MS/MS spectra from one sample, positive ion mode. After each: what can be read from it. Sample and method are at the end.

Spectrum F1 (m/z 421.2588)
[55.0552, 304]  [67.0551, 626](C5H7+)  [69.0343, 385]  [79.0550, 615](C6H7+)  [81.0342, 426]  [81.0707, 659](C6H9+)  [91.0549, 824](C7H7+)  [93.0705, 814](C7H9+)  [95.0861, 563](C7H11+)  [105.0704, 999](C8H9+)  [107.0861, 398](C8H11+)  [117.0704, 538](C9H9+)  [119.0860, 653](C9H11+)  [121.1016, 369](C9H13+)  [129.0697, 298](C10H9+)  [131.0858, 648](C10H11+)  [133.1015, 517](C10H13+)  [143.0856, 366](C11H11+)  [145.1013, 534](C11H13+)  [147.1169, 354](C11H15+)  [157.1015, 313](C12H13+)  [159.1172, 513](C12H15+)  [171.1166, 341](C13H15+)  [301.2161, 377]  [367.2259, 292]  [385.2368, 460]  [403.2482, 580](C24H35O5+ loss of H2O)  [421.2574, 701](precursor)
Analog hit: Bufalin | CC12CCC(O)CC1CCC1C2CCC2(C)C(c3ccc(=O)oc3)CCC12O | [M+H]+ | delta +34.0055 | +H2O2. So [M+H]+ of C24H36O6. Likely change: two hydroxyls across a double bond. Treat the relationship as a lead only. CE 27.5.

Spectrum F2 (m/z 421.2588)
[55.0552, 363]  [67.0551, 686](C5H7+)  [69.0344, 385]  [79.0550, 754](C6H7+)  [81.0342, 435]  [81.0707, 706](C6H9+)  [91.0549, 883](C7H7+)  [93.0706, 803](C7H9+)  [95.0862, 520](C7H11+)  [105.0705, 999](C8H9+)  [107.0861, 523](C8H11+)  [117.0704, 441](C9H9+)  [119.0859, 757](C9H11+)  [121.1016, 445](C9H13+)  [129.0704, 371](C10H9+)  [131.0859, 641](C10H11+)  [133.1015, 600](C10H13+)  [143.0857, 381](C11H11+)  [145.1013, 689](C11H13+)  [147.1171, 420](C11H15+)  [157.1015, 327](C12H13+)  [159.1172, 472](C12H15+)  [171.1166, 322](C13H15+)  [301.2164, 440]  [367.2271, 317]  [385.2380, 599](C24H33O4+ loss of 2 H2O)  [403.2481, 766](C24H35O5+ loss of H2O)  [421.2581, 891](precursor)
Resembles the [M+H]+ spectrum of Bufalin (CC12CCC(O)CC1CCC1C2CCC2(C)C(c3ccc(=O)oc3)CCC12O, m/z 387.2530); the precursor differs by +H2O2. That gives C24H36O6 ([M+H]+). Most simply two hydroxyls across a double bond, position undetermined. The formula is firmer than the structure. CE 27.5.

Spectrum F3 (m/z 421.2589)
[55.0552, 302](C4H7+)  [57.0708, 895](C4H9+)  [67.0551, 566](C5H7+)  [69.0343, 477](C4H5O+)  [69.0707, 275](C5H9+)  [71.0864, 849](C5H11+)  [79.0550, 583](C6H7+)  [81.0343, 932](C5H5O+)  [81.0706, 706](C6H9+)  [85.1019, 356](C6H13+)  [89.0604, 999]  [91.0548, 521](C7H7+)  [93.0705, 692](C7H9+)  [95.0861, 481](C7H11+)  [105.0703, 498](C8H9+)  [107.0861, 450](C8H11+)  [109.0285, 306](C6H5O2+)  [117.0706, 245](C9H9+)  [119.0858, 339](C9H11+)  [121.1017, 369](C9H13+)  [127.0393, 541](C6H7O3+)  [131.0858, 298](C10H11+)  [133.0862, 547]  [133.1014, 302](C10H13+)  [135.1171, 279](C10H15+)  [179.1432, 361](C12H19O+)  [277.2167, 244](C18H29O2+)  [421.2573, 474](precursor)
The ion is C24H37O6+. CE 27.5.

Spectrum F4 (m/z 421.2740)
[67.0549, 251](C5H7+)  [81.0706, 211](C6H9+)  [95.0861, 301](C7H11+)  [97.0655, 240](C6H9O+)  [105.0705, 278](C8H9+)  [107.0861, 321](C8H11+)  [109.1017, 305](C8H13+)  [119.0860, 189](C9H11+)  [123.0808, 290](C8H11O+)  [125.0967, 192](C8H13O+)  [143.0859, 216](C11H11+)  [145.1014, 255](C11H13+)  [155.0856, 497](C12H11+)  [157.1015, 587](C12H13+)  [169.1015, 235](C13H13+)  [171.1172, 197](C13H15+)  [181.1012, 246](C14H13+)  [183.1169, 242](C14H15+)  [195.1176, 262](C15H15+)  [207.1167, 250](C16H15+)  [223.1484, 286](C17H19+)  [235.1485, 193](C18H19+)  [249.1638, 529](C19H21+)  [251.1796, 229](C19H23+)  [253.1955, 222](C19H25+)  [267.1753, 267](C19H23O+)  [403.2630, 396](C28H35O2+ loss of H2O)  [421.2744, 999](precursor)
The ion is C28H37O3+. Class: Steroids and steroid derivatives. CE 27.5.

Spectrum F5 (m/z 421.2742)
[67.0551, 160](C5H7+)  [81.0706, 160](C6H9+)  [95.0862, 172](C7H11+)  [97.0654, 174](C6H9O+)  [105.0704, 147](C8H9+)  [107.0859, 215](C8H11+)  [109.1017, 252](C8H13+)  [119.0859, 119](C9H11+)  [121.1016, 121](C9H13+)  [125.0600, 138](C7H9O2+)  [143.0856, 159](C11H11+)  [145.1014, 224](C11H13+)  [147.1169, 129](C11H15+)  [155.0857, 700](C12H11+)  [157.1013, 128](C12H13+)  [167.0858, 158](C13H11+)  [171.0804, 139](C12H11O+)  [173.0964, 563](C12H13O+)  [175.1118, 129](C12H15O+)  [181.1011, 149](C14H13+)  [195.1168, 154](C15H15+)  [207.1171, 182](C16H15+)  [213.1275, 143](C15H17O+)  [225.1273, 193](C16H17O+)  [249.1635, 165]  [267.1745, 188](C19H23O+)  [403.2634, 323](C28H35O2+ loss of H2O)  [421.2741, 999](precursor)
The ion is C28H37O3+. Class: Steroids and steroid derivatives. CE 27.5.

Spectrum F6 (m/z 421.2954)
[55.0551, 199](C4H7+)  [57.0708, 343](C4H9+)  [67.0551, 279](C5H7+)  [69.0343, 168](C4H5O+)  [79.0549, 187](C6H7+)  [81.0706, 364](C6H9+)  [85.0654, 166](C5H9O+)  [91.0549, 228](C7H7+)  [93.0704, 278](C7H9+)  [95.0862, 280](C7H11+)  [97.0654, 198](C6H9O+)  [105.0704, 238](C8H9+)  [107.0861, 329](C8H11+)  [109.0651, 255](C7H9O+)  [109.1017, 238](C8H13+)  [119.0859, 239](C9H11+)  [121.1016, 196](C9H13+)  [125.0600, 241](C7H9O2+)  [133.1012, 160](C10H13+)  [135.0806, 470](C9H11O+)  [137.0598, 236](C8H9O2+)  [147.0804, 180](C10H11O+)  [171.0805, 449](C12H11O+)  [177.1274, 164](C12H17O+)  [347.2585, 999](C22H35O3+ loss of C3H6O2)  [365.2686, 179](C22H37O4+ loss of C3H4O)  [403.2615, 172]  [421.2965, 693](precursor)
The ion is C25H41O5+. CE 27.5.

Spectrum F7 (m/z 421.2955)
[57.0708, 383](C4H9+)  [67.0551, 220](C5H7+)  [69.0343, 166](C4H5O+)  [69.0708, 207](C5H9+)  [79.0551, 190](C6H7+)  [81.0706, 365](C6H9+)  [91.0549, 173](C7H7+)  [93.0705, 250](C7H9+)  [95.0862, 325](C7H11+)  [97.0654, 165](C6H9O+)  [105.0704, 164](C8H9+)  [107.0861, 274](C8H11+)  [109.0654, 238](C7H9O+)  [109.1017, 248](C8H13+)  [119.0860, 172](C9H11+)  [121.1013, 177](C9H13+)  [123.0807, 170](C8H11O+)  [125.0599, 192](C7H9O2+)  [133.1015, 174](C10H13+)  [135.0806, 290](C9H11O+)  [137.0598, 193](C8H9O2+)  [145.1015, 162](C11H13+)  [155.0855, 162](C12H11+)  [171.0807, 490](C12H11O+)  [267.1747, 178]  [347.2588, 999](C22H35O3+ loss of C3H6O2)  [365.2689, 198](C22H37O4+ loss of C3H4O)  [421.2967, 757](precursor)
The ion is C25H41O5+. CE 27.5.

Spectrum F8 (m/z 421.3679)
[55.0187, 102](C3H3O+)  [55.0551, 68](C4H7+)  [57.0708, 125](C4H9+)  [67.0550, 49](C5H7+)  [69.0707, 129](C5H9+)  [71.0863, 94](C5H11+)  [79.0551, 106](C6H7+)  [81.0706, 470](C6H9+)  [83.0864, 102](C6H11+)  [85.1017, 51](C6H13+)  [89.0604, 79]  [93.0704, 49](C7H9+)  [95.0863, 94](C7H11+)  [97.1014, 74](C7H13+)  [105.0704, 49](C8H9+)  [107.0859, 46](C8H11+)  [109.0653, 150](C7H9O+)  [109.1017, 40](C8H13+)  [111.1172, 44](C8H15+)  [119.0855, 57](C9H11+)  [121.1017, 44](C9H13+)  [125.0601, 234](C7H9O2+)  [133.1015, 42](C10H13+)  [135.0808, 42](C9H11O+)  [137.0599, 999](C8H9O2+)  [155.0705, 41](C8H11O3+)  [161.1327, 65](C12H17+)  [193.1228, 45](C12H17O2+)
The ion is C27H49O3+. Class: Prenol lipids. CE 27.5.

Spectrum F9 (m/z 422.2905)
[55.0551, 186](C4H7+)  [57.0706, 114](C4H9+)  [67.0551, 329](C5H7+)  [69.0707, 521](C5H9+)  [79.0550, 178](C6H7+)  [81.0707, 999](C6H9+)  [83.0863, 119](C6H11+)  [91.0547, 113](C7H7+)  [93.0705, 369](C7H9+)  [95.0495, 82](C6H7O+)  [95.0862, 816](C7H11+)  [105.0704, 164](C8H9+)  [107.0860, 400](C8H11+)  [109.1016, 595](C8H13+)  [111.1171, 91](C8H15+)  [119.0859, 124](C9H11+)  [121.1016, 294](C9H13+)  [123.1171, 278](C9H15+)  [133.1013, 80](C10H13+)  [135.1171, 260](C10H15+)  [137.1324, 183](C10H17+)  [145.1011, 82](C11H13+)  [149.1325, 185](C11H17+)  [161.1325, 83](C12H17+)  [179.1431, 91](C12H19O+)  [261.2589, 134](C19H33+)  [271.2419, 85](C20H31+)  [289.2526, 349](C20H33O+)
The ion is C24H40NO5+. CE 27.5.

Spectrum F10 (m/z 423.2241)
[55.0551, 97](C4H7+)  [56.0504, 25]  [70.0659, 97](C4H8N+)  [71.0500, 26]  [72.0816, 999](C4H10N+)  [83.0610, 28]  [84.0452, 53](C4H6NO+)  [84.0815, 82](C5H10N+)  [86.0971, 90](C5H12N+)  [102.0556, 21]  [103.0549, 21]  [120.0811, 760](C8H10N+)  [129.1025, 45](C6H13N2O+)  [130.0504, 26]  [132.1019, 29]  [136.0758, 83](C8H10NO+)  [177.1024, 329](C10H13N2O+)  [201.1232, 63](C9H17N2O3+)  [205.0974, 236](C11H13N2O2+)  [219.1340, 107](C9H19N2O4+)  [259.1453, 32]  [304.1670, 25]  [405.2152, 29]
C20H31N4O6+; most likely C20H30N4O6 as [M+H]+. No structure assigned. Class: Polypeptides. CE 27.5.
Possible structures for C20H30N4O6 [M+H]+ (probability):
  CC(C)C(NC(=O)C(Cc1ccccc1)NC(=O)CN)C(=O)NC(C(=O)O)C(C)O (in silico): 0.13
  none of these: 0.87

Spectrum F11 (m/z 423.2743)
[55.0551, 355](C4H7+)  [67.0551, 967](C5H7+)  [69.0343, 219](C4H5O+)  [69.0707, 292](C5H9+)  [79.0550, 999](C6H7+)  [81.0706, 980](C6H9+)  [91.0548, 715](C7H7+)  [93.0705, 959](C7H9+)  [95.0496, 176](C6H7O+)  [95.0861, 816](C7H11+)  [97.0289, 922](C5H5O2+)  [99.0447, 228](C5H7O2+)  [105.0704, 460](C8H9+)  [107.0860, 508](C8H11+)  [109.1016, 354](C8H13+)  [119.0860, 426](C9H11+)  [121.1014, 602](C9H13+)  [123.0806, 247](C8H11O+)  [127.0390, 317](C6H7O3+)  [131.0856, 364](C10H11+)  [133.1015, 314](C10H13+)  [135.1169, 339](C10H15+)  [145.1014, 286](C11H13+)  [147.1172, 245](C11H15+)  [159.1171, 227](C12H15+)  [179.1429, 311](C12H19O+)  [184.0739, 184](C9H12O4+•)  [261.2214, 428](C18H29O+)
The ion is C24H39O6+. CE 27.5.

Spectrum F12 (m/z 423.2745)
[53.0394, 145](C4H5+)  [55.0552, 241](C4H7+)  [67.0551, 567](C5H7+)  [69.0344, 636](C4H5O+)  [69.0708, 246](C5H9+)  [79.0551, 483](C6H7+)  [81.0343, 999](C5H5O+)  [81.0707, 620](C6H9+)  [91.0548, 313](C7H7+)  [93.0705, 633](C7H9+)  [95.0862, 462](C7H11+)  [97.0290, 142](C5H5O2+)  [99.0447, 153](C5H7O2+)  [105.0704, 273](C8H9+)  [107.0860, 306](C8H11+)  [109.0290, 136](C6H5O2+)  [109.1018, 206](C8H13+)  [117.0704, 131](C9H9+)  [119.0859, 235](C9H11+)  [121.1016, 305](C9H13+)  [123.0807, 191](C8H11O+)  [131.0858, 150](C10H11+)  [133.1013, 220](C10H13+)  [135.1169, 177](C10H15+)  [145.1015, 164](C11H13+)  [179.1434, 233](C12H19O+)  [261.2217, 149](C18H29O+)  [331.2629, 160]
The ion is C24H39O6+. CE 27.5.

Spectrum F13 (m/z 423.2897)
[67.0551, 350](C5H7+)  [81.0706, 326](C6H9+)  [93.0705, 300](C7H9+)  [95.0862, 440](C7H11+)  [105.0704, 350](C8H9+)  [107.0860, 547](C8H11+)  [109.1016, 529](C8H13+)  [119.0860, 267](C9H11+)  [121.1017, 254](C9H13+)  [131.0857, 269](C10H11+)  [135.1171, 261](C10H15+)  [142.0779, 281](C11H10+•)  [143.0857, 392](C11H11+)  [145.1015, 321](C11H13+)  [155.0857, 932](C12H11+)  [157.1014, 999](C12H13+)  [159.1170, 313](C12H15+)  [169.1014, 313](C13H13+)  [171.1169, 274](C13H15+)  [181.1013, 378](C14H13+)  [183.1171, 587](C14H15+)  [195.1171, 514](C15H15+)  [197.1328, 579](C15H17+)  [209.1327, 954](C16H17+)  [223.1483, 545](C17H19+)  [251.1798, 599](C19H23+)  [405.2791, 996](C28H37O2+ loss of H2O)  [423.2891, 424](precursor)
The ion is C28H39O3+. Class: Steroids and steroid derivatives. CE 27.5.

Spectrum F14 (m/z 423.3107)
[55.0552, 92](C4H7+)  [67.0551, 221](C5H7+)  [69.0707, 132](C5H9+)  [79.0549, 134](C6H7+)  [81.0707, 248](C6H9+)  [83.0863, 56](C6H11+)  [91.0549, 93](C7H7+)  [93.0705, 207](C7H9+)  [95.0862, 177](C7H11+)  [97.0290, 120](C5H5O2+)  [99.0446, 74](C5H7O2+)  [105.0704, 84](C8H9+)  [107.0859, 129](C8H11+)  [109.0653, 146](C7H9O+)  [109.1017, 85](C8H13+)  [119.0859, 112](C9H11+)  [121.1014, 91](C9H13+)  [123.0808, 539](C8H11O+)  [127.0392, 66](C6H7O3+)  [131.0859, 53](C10H11+)  [133.1012, 69](C10H13+)  [135.0810, 77](C9H11O+)  [135.1173, 60](C10H15+)  [147.1166, 52](C11H15+)  [179.1432, 361](C12H19O+)  [331.2635, 373](C22H35O2+ loss of C3H8O3)  [349.2741, 96](C22H37O3+ loss of C3H6O2)  [423.3110, 999](precursor)
C25H43O5+; most likely C25H42O5 as [M+H]+. No structure assigned. CE 27.5.
Possible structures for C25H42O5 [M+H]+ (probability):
  CCCCCc1oc(C=CCCCCCCCCC(=O)OCC(O)CO)c(C)c1C (in silico): 0.16
  none of these: 0.84

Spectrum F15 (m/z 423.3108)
[55.0552, 94](C4H7+)  [67.0552, 161](C5H7+)  [69.0708, 150](C5H9+)  [79.0549, 94](C6H7+)  [81.0707, 204](C6H9+)  [91.0549, 88](C7H7+)  [93.0705, 132](C7H9+)  [95.0862, 183](C7H11+)  [105.0705, 93](C8H9+)  [107.0861, 119](C8H11+)  [109.0652, 129](C7H9O+)  [109.1018, 97](C8H13+)  [119.0858, 103](C9H11+)  [121.1018, 83](C9H13+)  [123.0808, 627](C8H11O+)  [131.0862, 47](C10H11+)  [133.1014, 81](C10H13+)  [135.0807, 121](C9H11O+)  [135.1170, 47](C10H15+)  [145.1014, 47](C11H13+)  [147.1170, 55](C11H15+)  [177.1279, 51](C12H17O+)  [179.1433, 227](C12H19O+)  [275.2013, 68](C18H27O2+)  [303.2691, 57](C21H35O+)  [331.2635, 391](C22H35O2+ loss of C3H8O3)  [349.2739, 131](C22H37O3+ loss of C3H6O2)  [423.3112, 999](precursor)
C25H43O5+; most likely C25H42O5 as [M+H]+. No structure assigned. CE 27.5.
Possible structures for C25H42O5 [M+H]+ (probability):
  CCCCCc1oc(C=CCCCCCCCCC(=O)OCC(O)CO)c(C)c1C (in silico): 0.16
  none of these: 0.84

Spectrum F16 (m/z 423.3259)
[55.0552, 119](C4H7+)  [67.0551, 111](C5H7+)  [69.0707, 102](C5H9+)  [79.0550, 111](C6H7+)  [81.0705, 207](C6H9+)  [91.0548, 124](C7H7+)  [93.0704, 118](C7H9+)  [95.0861, 173](C7H11+)  [105.0704, 153](C8H9+)  [107.0860, 400](C8H11+)  [109.1017, 143](C8H13+)  [125.0964, 400](C8H13O+)  [129.0700, 169](C10H9+)  [131.0856, 87](C10H11+)  [133.1014, 97](C10H13+)  [142.0778, 226](C11H10+•)  [153.1273, 111](C10H17O+)  [155.0856, 426](C12H11+)  [157.1013, 999](C12H13+)  [171.1171, 92](C13H15+)  [183.1171, 139](C14H15+)  [195.1171, 107](C15H15+)  [209.1323, 116](C16H17+)  [211.1480, 85](C16H19+)  [249.1641, 105](C19H21+)  [251.1802, 147](C19H23+)  [291.2108, 97](C22H27+)  [423.3266, 272](precursor)
The ion is C29H43O2+. Class: Steroids and steroid derivatives. CE 27.5.

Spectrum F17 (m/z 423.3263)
[81.0706, 439](C6H9+)  [91.0548, 265](C7H7+)  [93.0705, 414](C7H9+)  [95.0861, 520](C7H11+)  [105.0704, 558](C8H9+)  [107.0860, 518](C8H11+)  [109.1016, 333](C8H13+)  [119.0859, 477](C9H11+)  [121.1015, 481](C9H13+)  [131.0858, 306](C10H11+)  [133.1014, 410](C10H13+)  [143.0857, 253](C11H11+)  [145.1013, 387](C11H13+)  [159.1170, 286](C12H15+)  [169.1014, 398](C13H13+)  [171.1170, 392](C13H15+)  [173.1328, 264](C13H17+)  [185.1327, 290](C14H17+)  [187.1483, 255](C14H19+)  [199.1483, 216](C15H19+)  [211.1483, 590](C16H19+)  [229.1588, 465](C16H21O+)  [230.1667, 237](C16H22O+•)  [231.1746, 250](C16H23O+)  [265.1953, 270](C20H25+)  [283.2060, 272](C20H27O+)  [405.3154, 461](C29H41O+ loss of H2O)  [423.3261, 999](precursor)
The ion is C29H43O2+. CE 27.5.

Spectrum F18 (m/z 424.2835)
[68.0503, 126](C4H6N+)  [70.0660, 288](C4H8N+)  [79.0551, 127](C6H7+)  [81.0707, 141](C6H9+)  [91.0549, 160](C7H7+)  [93.0705, 202](C7H9+)  [95.0498, 154](C6H7O+)  [100.0763, 209](C5H10NO+)  [105.0705, 353](C8H9+)  [107.0861, 123](C8H11+)  [117.0701, 101](C9H9+)  [119.0860, 321](C9H11+)  [128.0709, 237](C6H10NO2+)  [131.0858, 213](C10H11+)  [133.1014, 130](C10H13+)  [143.0858, 170](C11H11+)  [145.1014, 360](C11H13+)  [148.1120, 114](C10H14N+)  [154.0866, 349](C8H12NO2+)  [157.1014, 126](C12H13+)  [171.1171, 96](C13H15+)  [173.1330, 144](C13H17+)  [194.1181, 348](C11H16NO2+)  [286.1806, 108](C18H24NO2+)  [314.2117, 249](C20H28NO2+)  [332.2222, 739](C20H30NO3+ loss of C7H8)  [406.2749, 389](C27H36NO2+ loss of H2O)  [424.2853, 999](precursor)
The ion is C27H38NO3+. CE 27.5.

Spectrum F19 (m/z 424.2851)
[68.0504, 157](C4H6N+)  [70.0660, 359](C4H8N+)  [79.0551, 153](C6H7+)  [81.0707, 194](C6H9+)  [91.0549, 229](C7H7+)  [93.0706, 200](C7H9+)  [95.0498, 402](C6H7O+)  [100.0763, 287](C5H10NO+)  [105.0704, 450](C8H9+)  [107.0859, 118](C8H11+)  [117.0703, 145](C9H9+)  [119.0859, 406](C9H11+)  [121.1016, 163](C9H13+)  [128.0709, 363](C6H10NO2+)  [129.0702, 134](C10H9+)  [131.0857, 232](C10H11+)  [143.0857, 275](C11H11+)  [145.1014, 639](C11H13+)  [148.1123, 245](C10H14N+)  [154.0866, 426](C8H12NO2+)  [157.1017, 162](C12H13+)  [171.1170, 165](C13H15+)  [173.1330, 132](C13H17+)  [194.1180, 766](C11H16NO2+)  [286.1802, 261](C18H24NO2+)  [314.2118, 544](C20H28NO2+)  [406.2747, 798](C27H36NO2+ loss of H2O)  [424.2849, 999](precursor)
The ion is C27H38NO3+. CE 27.5.

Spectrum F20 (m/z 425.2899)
[55.0551, 372](C4H7+)  [57.0707, 150](C4H9+)  [67.0551, 810](C5H7+)  [69.0344, 280](C4H5O+)  [69.0707, 417](C5H9+)  [79.0551, 449](C6H7+)  [81.0343, 352](C5H5O+)  [81.0706, 999](C6H9+)  [83.0863, 198](C6H11+)  [85.0291, 221](C4H5O2+)  [91.0549, 287](C7H7+)  [93.0705, 566](C7H9+)  [95.0862, 758](C7H11+)  [105.0702, 303](C8H9+)  [107.0860, 317](C8H11+)  [109.1016, 331](C8H13+)  [117.0700, 137](C9H9+)  [119.0859, 304](C9H11+)  [121.1015, 264](C9H13+)  [123.1170, 141](C9H15+)  [131.0858, 170](C10H11+)  [133.1014, 196](C10H13+)  [135.1169, 172](C10H15+)  [147.1168, 147](C11H15+)  [184.0739, 219](C9H12O4+•)  [371.2587, 225](C24H35O3+ loss of 3 H2O)  [389.2705, 203](C24H37O4+ loss of 2 H2O)  [407.2834, 199]
The ion is C24H41O6+. CE 27.5.

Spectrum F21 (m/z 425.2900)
[55.0551, 441](C4H7+)  [67.0551, 999](C5H7+)  [69.0344, 312](C4H5O+)  [69.0708, 333](C5H9+)  [79.0549, 412](C6H7+)  [81.0343, 414](C5H5O+)  [81.0706, 868](C6H9+)  [83.0861, 260](C6H11+)  [85.0290, 178](C4H5O2+)  [91.0550, 357](C7H7+)  [93.0706, 487](C7H9+)  [95.0496, 190](C6H7O+)  [95.0861, 829](C7H11+)  [97.0288, 164](C5H5O2+)  [105.0703, 441](C8H9+)  [107.0858, 379](C8H11+)  [109.1016, 364](C8H13+)  [117.0701, 199](C9H9+)  [119.0859, 284](C9H11+)  [121.0652, 164](C8H9O+)  [121.1013, 239](C9H13+)  [123.1170, 212](C9H15+)  [131.0855, 184](C10H11+)  [133.1014, 211](C10H13+)  [135.1170, 210](C10H15+)  [145.1010, 144](C11H13+)  [371.2581, 225](C24H35O3+ loss of 3 H2O)  [389.2686, 238](C24H37O4+ loss of 2 H2O)
The ion is C24H41O6+. CE 27.5.

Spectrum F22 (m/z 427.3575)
[55.0552, 609](C4H7+)  [57.0709, 213](C4H9+)  [67.0551, 269](C5H7+)  [69.0707, 999](C5H9+)  [79.0549, 169](C6H7+)  [81.0707, 571](C6H9+)  [83.0863, 546](C6H11+)  [93.0706, 376](C7H9+)  [95.0862, 636](C7H11+)  [97.1018, 299](C7H13+)  [105.0703, 329](C8H9+)  [107.0861, 339](C8H11+)  [109.1017, 513](C8H13+)  [119.0859, 279](C9H11+)  [121.1016, 265](C9H13+)  [123.1171, 175](C9H15+)  [131.0857, 190](C10H11+)  [133.1013, 287](C10H13+)  [135.1170, 183](C10H15+)  [145.1013, 230](C11H13+)  [147.1167, 219](C11H15+)  [157.1013, 189](C12H13+)  [159.1170, 208](C12H15+)  [175.1123, 205](C12H15O+)  [271.2056, 195](C19H27O+)  [311.2368, 178](C22H31O+)  [409.3468, 305](C29H45O+ loss of H2O)  [427.3568, 525](precursor)
C29H47O2+; most likely C29H46O2 as [M+H]+. No structure assigned. Class: Steroids and steroid derivatives. CE 27.5.

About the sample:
Species named by the depositors: Lycium chinense
Instrument: Q Exactive
Data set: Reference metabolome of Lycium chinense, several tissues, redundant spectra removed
